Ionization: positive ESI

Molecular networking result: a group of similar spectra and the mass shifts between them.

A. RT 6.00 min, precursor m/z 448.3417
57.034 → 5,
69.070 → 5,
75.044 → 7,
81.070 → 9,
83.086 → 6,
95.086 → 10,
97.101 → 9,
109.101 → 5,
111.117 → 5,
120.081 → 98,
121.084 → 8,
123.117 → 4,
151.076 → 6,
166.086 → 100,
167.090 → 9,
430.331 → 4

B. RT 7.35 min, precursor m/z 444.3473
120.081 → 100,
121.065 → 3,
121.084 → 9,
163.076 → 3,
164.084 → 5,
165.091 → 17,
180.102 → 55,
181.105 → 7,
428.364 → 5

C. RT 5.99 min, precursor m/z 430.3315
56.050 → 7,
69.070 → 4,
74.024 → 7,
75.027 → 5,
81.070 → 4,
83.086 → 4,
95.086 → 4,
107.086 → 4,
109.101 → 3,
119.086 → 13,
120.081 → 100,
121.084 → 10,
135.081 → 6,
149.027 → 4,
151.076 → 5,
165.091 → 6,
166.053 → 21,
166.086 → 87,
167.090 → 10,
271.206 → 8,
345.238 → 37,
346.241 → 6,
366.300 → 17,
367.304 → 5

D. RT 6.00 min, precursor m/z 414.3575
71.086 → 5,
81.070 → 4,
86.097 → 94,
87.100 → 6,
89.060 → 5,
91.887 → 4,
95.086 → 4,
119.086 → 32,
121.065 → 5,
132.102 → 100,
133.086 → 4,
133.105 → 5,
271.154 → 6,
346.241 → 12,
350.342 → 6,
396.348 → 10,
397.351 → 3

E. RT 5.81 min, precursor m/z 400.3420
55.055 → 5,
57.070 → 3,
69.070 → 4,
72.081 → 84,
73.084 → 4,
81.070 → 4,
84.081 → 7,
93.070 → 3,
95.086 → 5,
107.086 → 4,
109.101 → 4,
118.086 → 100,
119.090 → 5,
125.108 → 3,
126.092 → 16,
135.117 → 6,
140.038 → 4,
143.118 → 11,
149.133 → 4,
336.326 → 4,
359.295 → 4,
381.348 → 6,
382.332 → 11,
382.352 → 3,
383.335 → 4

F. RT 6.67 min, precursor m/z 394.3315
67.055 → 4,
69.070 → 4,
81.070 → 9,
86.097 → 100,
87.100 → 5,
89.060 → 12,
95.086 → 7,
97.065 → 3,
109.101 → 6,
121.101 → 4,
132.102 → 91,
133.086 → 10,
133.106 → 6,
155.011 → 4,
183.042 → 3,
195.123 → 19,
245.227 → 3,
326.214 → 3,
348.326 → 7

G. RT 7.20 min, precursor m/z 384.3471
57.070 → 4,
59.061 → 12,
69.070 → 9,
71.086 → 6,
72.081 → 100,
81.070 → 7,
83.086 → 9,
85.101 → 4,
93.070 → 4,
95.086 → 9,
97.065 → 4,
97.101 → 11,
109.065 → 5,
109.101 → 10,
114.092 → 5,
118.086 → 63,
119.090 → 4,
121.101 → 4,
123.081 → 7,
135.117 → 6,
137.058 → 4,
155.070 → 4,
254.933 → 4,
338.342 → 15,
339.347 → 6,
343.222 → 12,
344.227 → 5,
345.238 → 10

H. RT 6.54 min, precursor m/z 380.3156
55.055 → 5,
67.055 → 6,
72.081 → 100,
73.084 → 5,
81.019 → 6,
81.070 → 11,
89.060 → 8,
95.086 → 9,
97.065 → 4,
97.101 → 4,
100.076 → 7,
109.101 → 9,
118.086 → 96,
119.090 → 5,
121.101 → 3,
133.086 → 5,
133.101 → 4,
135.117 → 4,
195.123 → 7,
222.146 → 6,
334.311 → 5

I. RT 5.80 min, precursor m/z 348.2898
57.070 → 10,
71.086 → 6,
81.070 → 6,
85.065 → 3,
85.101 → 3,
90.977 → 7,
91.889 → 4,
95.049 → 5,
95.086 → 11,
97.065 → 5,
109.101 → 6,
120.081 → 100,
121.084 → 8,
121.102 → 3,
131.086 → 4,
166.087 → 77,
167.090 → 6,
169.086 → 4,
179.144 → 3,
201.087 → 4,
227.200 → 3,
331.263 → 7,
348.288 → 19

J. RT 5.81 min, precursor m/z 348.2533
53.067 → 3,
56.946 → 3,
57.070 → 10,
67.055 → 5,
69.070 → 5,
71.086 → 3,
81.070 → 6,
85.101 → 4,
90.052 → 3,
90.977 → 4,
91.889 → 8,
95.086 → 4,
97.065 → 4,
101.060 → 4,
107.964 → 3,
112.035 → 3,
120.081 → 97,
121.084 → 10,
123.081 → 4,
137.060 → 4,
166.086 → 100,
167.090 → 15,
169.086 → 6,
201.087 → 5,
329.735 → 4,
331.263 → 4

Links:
A = J +C6H12O (100.088)
A = E +C4 (48.000)
A = I +C5H8O2 (100.052)
A = C +H2O (18.010)
D = E +CH2 (14.016)
E = H +H4O (20.026)
B = C +CH2 (14.016)
D = F +H4O (20.026)
G = H +H4 (4.032)

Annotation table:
J: [M+H]+ of C21H33NO3. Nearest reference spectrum N-Dodecanoylphenylalanine, CCCCCCCCCCCC(=O)NC(Cc1ccccc1)C(=O)O; the fit is partial, so an isomer is as likely. Branching and double-bond position are not determined by this spectrum.
A: The ion is C27H46NO4+.
E: Main product ions: 382.332 C23H44NO3+, 126.092 C7H12NO+, 118.086 C5H12NO2+, 72.081 C4H10N+. The ion is C23H46NO4+.
I: Peaks explained: 166.087 C9H12NO2+, 120.081 C8H10N+, 95.086 C7H11+. The ion is C22H38NO2+.
C: The ion is C27H44NO3+.
D: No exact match. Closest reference: 3-hydroxyhexadecanoyl leucine, CCCCCCCCCCCCCC(O)CC(=O)NC(CC(C)C)C(=O)O ([M+H]+ 386.3265), shifted by +28.0313 (+C2H4). Ion C24H48NO4+, neutral C24H47NO4. The scaffold is a hypothesis.
H: C23H42NO3+; most likely C23H41NO3 as [M+H]+. No structure assigned.
B: C28H46NO3+; most likely C28H45NO3 as [M+H]+. No structure assigned.
F: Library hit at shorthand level: FA 18:2 amide of leucine | C24H43NO3 | [M+H]+.
G: C23H46NO3+; most likely C23H45NO3 as [M+H]+. No structure assigned.
